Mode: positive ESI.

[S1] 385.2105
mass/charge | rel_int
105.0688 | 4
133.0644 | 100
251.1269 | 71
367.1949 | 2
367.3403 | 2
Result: Ion formula C22H29N2O4+; adduct and structure open. RT 0.9 min.
Peaks:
  m/z 133.0644 C9H9O+
  m/z 251.1269 C14H19O4+ (loss of C8H10N2)

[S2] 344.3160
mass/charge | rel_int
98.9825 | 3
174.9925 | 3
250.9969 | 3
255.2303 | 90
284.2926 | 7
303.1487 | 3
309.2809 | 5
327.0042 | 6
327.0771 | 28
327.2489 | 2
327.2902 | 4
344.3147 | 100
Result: Ion formula C20H42NO3+; adduct and structure open. RT 1.4 min.
Peaks:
  m/z 255.2303 C16H31O2+ (loss of C4H11NO)
  m/z 284.2926 C18H38NO+ (loss of C2H4O2)
  m/z 327.2902 C20H39O3+ (loss of NH3)
  m/z 344.3147 precursor
Structure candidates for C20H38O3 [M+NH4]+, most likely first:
  15-oxoicosanoic acid, CCCCCC(=O)CCCCCCCCCCCCCC(=O)O, p=13%
  10-oxoicosanoic acid, CCCCCCCCCCC(=O)CCCCCCCCC(=O)O, p=9%
  14-oxoicosanoic acid, CCCCCCC(=O)CCCCCCCCCCCCC(=O)O, p=8%
  3-oxoicosanoic acid, CCCCCCCCCCCCCCCCCC(=O)CC(=O)O, p=7%
  16-oxoicosanoic acid, CCCCC(=O)CCCCCCCCCCCCCCC(=O)O, p=5%
  something else, p=58%

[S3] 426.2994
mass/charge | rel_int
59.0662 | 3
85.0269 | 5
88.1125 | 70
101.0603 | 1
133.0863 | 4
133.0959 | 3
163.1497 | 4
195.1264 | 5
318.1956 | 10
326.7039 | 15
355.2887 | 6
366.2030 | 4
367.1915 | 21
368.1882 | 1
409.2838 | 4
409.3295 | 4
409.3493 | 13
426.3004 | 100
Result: Ion formula C27H40NO3+; adduct and structure open. RT 1.6 min.
Peaks:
  m/z 88.1125 C5H14N+
  m/z 426.3004 precursor

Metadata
Sample origin: Mus musculus
Material: sciatic nerve
Time: 16 weeks of age
Strain: C57BL/6
Treatment: high-fat diet plus streptozotocin
Dataset: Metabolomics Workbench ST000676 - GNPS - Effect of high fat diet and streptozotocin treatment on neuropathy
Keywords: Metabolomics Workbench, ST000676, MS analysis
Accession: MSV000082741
